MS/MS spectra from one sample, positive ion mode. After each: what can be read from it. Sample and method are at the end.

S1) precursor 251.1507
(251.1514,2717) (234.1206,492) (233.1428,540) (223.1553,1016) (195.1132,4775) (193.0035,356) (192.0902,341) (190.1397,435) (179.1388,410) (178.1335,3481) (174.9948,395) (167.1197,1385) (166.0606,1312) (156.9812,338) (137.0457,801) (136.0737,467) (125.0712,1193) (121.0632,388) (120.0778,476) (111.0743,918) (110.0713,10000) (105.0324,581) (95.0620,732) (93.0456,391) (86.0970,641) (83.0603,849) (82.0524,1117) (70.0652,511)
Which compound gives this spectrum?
Ion formula C12H19N4O2+; adduct and structure open. Likely class: Carboxylic acids and derivatives. Eluted at 27 s.
Fragment ions: 70.0652 C4H8N+ | 83.0603 C4H7N2+ | 86.0970 C5H12N+ | 95.0620 C5H7N2+ | 110.0713 C5H8N3+ | 120.0778 C3H10N3O2+ | 125.0712 C6H9N2O+ | 137.0457 C5H5N4O+ | 166.0606 C7H8N3O2+ | 167.1197 C9H15N2O+ | 178.1335 C10H16N3+ | 195.1132 C10H15N2O2+ | 223.1553 C11H19N4O+ | 233.1428 C12H17N4O+ | 251.1514 C12H19N4O2+ precursor

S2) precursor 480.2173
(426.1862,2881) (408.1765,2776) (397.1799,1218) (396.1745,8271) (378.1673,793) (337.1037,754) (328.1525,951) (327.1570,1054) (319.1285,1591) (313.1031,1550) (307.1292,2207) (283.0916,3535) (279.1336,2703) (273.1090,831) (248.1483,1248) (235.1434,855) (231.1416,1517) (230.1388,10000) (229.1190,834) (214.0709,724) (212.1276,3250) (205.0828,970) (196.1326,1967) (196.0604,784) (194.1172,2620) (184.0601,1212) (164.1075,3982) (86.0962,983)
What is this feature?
Ion C19H34N3O11+, likely [M+H]+ of C19H33N3O11; structure open. Eluted at 42 s.
Fragment ions: 86.0962 C5H12N+ | 164.1075 C10H14NO+ | 184.0601 C8H10NO4+ | 194.1172 C11H16NO2+ | 196.0604 C9H10NO4+ | 196.1326 C11H18NO2+ | 205.0828 C7H13N2O5+ | 212.1276 C11H18NO3+ | 214.0709 C9H12NO5+ | 229.1190 C10H17N2O4+ | 230.1388 C11H20NO4+ | 235.1434 C13H19N2O2+ | 248.1483 C11H22NO5+ | 273.1090 C11H17N2O6+ | 319.1285 C16H19N2O5+ | 327.1570 C15H23N2O6+ | 328.1525 C14H22N3O6+ | 378.1673 C18H24N3O6+ | 408.1765 C19H26N3O7+ | 426.1862 C19H28N3O8+

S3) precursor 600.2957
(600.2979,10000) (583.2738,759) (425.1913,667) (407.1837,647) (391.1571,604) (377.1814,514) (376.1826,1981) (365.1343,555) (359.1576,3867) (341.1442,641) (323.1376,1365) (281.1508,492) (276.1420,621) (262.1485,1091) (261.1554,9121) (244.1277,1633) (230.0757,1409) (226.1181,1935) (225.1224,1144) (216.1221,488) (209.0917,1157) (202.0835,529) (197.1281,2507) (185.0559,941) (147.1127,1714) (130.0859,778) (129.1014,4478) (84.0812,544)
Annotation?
Ion C25H42N7O10+, likely [M+H]+ of C25H41N7O10; structure open. Likely class: Peptidomimetics. Eluted at 44 s.
Fragment ions: 84.0812 C5H10N+ | 129.1014 C6H13N2O+ | 130.0859 C6H12NO2+ | 147.1127 C6H15N2O2+ | 197.1281 C10H17N2O2+ | 209.0917 C10H13N2O3+ | 226.1181 C10H16N3O3+ | 261.1554 C10H21N4O4+ | 262.1485 C9H20N5O4+ | 407.1837 C20H27N2O7+ | 583.2738 C25H39N6O10+ | 600.2979 C25H42N7O10+ precursor
Possible structures for C25H41N7O10 [M+H]+ (probability): 0.15 CCC(C)C(NC(=O)C1CCC(=O)N1)C(=O)NC(CC(=O)O)C(=O)NC(CC(N)=O)C(=O)NC(CCCCN)C(=O)O (in silico) | 0.85 not listed

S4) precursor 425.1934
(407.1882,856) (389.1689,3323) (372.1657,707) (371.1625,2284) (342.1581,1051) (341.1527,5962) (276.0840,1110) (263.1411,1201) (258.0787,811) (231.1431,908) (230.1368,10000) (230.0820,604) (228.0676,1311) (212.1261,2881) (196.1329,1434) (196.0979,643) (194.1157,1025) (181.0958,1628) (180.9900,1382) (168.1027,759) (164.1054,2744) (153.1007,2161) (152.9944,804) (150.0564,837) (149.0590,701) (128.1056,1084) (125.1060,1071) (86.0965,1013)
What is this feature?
Ion C17H33N2O8S+, likely [M+H]+ of C17H32N2O8S; structure open. Likely class: Carboxylic acids and derivatives. Eluted at 76 s.
Fragment ions: 86.0965 C5H12N+ | 125.1060 C7H13N2+ | 128.1056 C7H14NO+ | 149.0590 C9H9O2+ | 150.0564 C8H8NO2+ | 153.1007 C8H13N2O+ | 168.1027 C9H14NO2+ | 181.0958 C9H13N2O2+ | 196.0979 C10H14NO3+ | 196.1329 C11H18NO2+ | 212.1261 C11H18NO3+ | 230.0820 C13H12NO3+ | 230.1368 C11H20NO4+ | 341.1527 C16H25N2O4S+ | 371.1625 C17H27N2O5S+ | 407.1882 C17H31N2O7S+
Possible structures for C17H32N2O8S [M+H]+ (probability): 0.09 CSCCC(NC(=O)C(CC(C)C)NCC(=O)C(O)C(O)C(O)CO)C(=O)O (in silico) | 0.03 CCC(C)C(NCC(=O)C(O)C(O)C(O)CO)C(=O)NC(CCSC)C(=O)O (in silico) | 0.88 not listed

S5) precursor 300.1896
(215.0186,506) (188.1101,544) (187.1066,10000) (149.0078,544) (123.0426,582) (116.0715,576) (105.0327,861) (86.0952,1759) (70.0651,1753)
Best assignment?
Ion C14H26N3O4+, likely [M+H]+ of C14H25N3O4; structure open. Eluted at 99 s.
Fragment ions: 70.0651 C4H8N+ | 86.0952 C5H12N+ | 105.0327 C7H5O+ | 116.0715 C5H10NO2+ | 187.1066 C8H15N2O3+

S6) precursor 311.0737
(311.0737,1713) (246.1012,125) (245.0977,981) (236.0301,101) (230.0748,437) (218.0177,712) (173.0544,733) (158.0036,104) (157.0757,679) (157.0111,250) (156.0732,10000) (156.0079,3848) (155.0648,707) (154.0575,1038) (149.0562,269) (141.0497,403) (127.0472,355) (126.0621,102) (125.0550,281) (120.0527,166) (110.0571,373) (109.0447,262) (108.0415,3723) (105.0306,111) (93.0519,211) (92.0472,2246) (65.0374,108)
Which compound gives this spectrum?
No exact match. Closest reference: Sulfaclomide, Cc1nc(C)c(Cl)c(NS(=O)(=O)c2ccc(N)cc2)n1 ([M+H]+ 313.0521), shifted by -1.9793 (+CH2 -O). Formula C13H15ClN4OS, [M+H]+. The scaffold is a hypothesis. Eluted at 233 s.
Fragment ions: 65.0374 C5H5+ | 236.0301 C12H11ClNS+ | 311.0737 C13H16ClN4OS+ precursor

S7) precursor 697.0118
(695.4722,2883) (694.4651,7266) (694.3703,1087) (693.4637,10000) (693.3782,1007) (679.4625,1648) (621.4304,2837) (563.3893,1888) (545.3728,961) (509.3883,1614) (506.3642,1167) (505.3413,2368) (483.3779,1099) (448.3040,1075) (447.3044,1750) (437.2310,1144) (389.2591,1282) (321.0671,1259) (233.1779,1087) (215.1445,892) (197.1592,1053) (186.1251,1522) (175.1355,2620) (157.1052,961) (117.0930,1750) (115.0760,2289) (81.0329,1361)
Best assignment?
No confident match or formula. Eluted at 544 s.

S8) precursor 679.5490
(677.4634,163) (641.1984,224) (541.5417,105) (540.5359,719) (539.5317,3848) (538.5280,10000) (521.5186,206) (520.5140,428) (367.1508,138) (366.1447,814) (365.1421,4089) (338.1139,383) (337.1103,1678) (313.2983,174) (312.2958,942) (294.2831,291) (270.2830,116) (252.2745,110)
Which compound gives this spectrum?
Ion C36H76N2O7P+, likely [M+H]+ of C36H75N2O7P; structure open. Likely class: Organic phosphoric acids and derivatives. Eluted at 546 s.

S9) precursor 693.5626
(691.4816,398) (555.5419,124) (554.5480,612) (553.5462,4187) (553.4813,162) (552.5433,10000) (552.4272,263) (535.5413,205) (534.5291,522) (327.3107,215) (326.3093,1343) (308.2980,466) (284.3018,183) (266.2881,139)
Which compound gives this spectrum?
Lipid PE-Cer 35:0;O3 (C37H77N2O7P, [M+H]+); chains and positions are not fixed. Eluted at 573 s.
Fragment ions: 308.2980 C20H38NO+ | 534.5291 C35H68NO2+

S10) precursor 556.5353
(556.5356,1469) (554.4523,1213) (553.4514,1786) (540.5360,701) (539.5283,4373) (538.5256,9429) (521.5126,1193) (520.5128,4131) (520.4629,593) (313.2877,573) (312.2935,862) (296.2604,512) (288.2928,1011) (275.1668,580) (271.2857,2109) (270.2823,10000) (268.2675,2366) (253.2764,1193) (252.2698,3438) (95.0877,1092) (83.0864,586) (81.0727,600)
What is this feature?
Ion C34H70NO4+, likely [M+H]+ of C34H69NO4; structure open. Likely class: Sphingolipids. Eluted at 615 s.
Fragment ions: 83.0864 C6H11+ | 252.2698 C17H34N+ | 270.2823 C17H36NO+ | 288.2928 C17H38NO2+ | 296.2604 C18H34NO2+ | 312.2935 C19H38NO2+ | 520.5128 C34H66NO2+ | 538.5256 C34H68NO3+ | 556.5356 C34H70NO4+ precursor

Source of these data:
Sample origin: Homo sapiens
Mass spectrometer: maXis
Preparation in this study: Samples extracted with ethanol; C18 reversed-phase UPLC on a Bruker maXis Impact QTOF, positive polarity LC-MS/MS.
Clinical group: healthy late preterm infant
Material: feces
Method: C18 RP-UPLC maXis Impact positive mode
Accession: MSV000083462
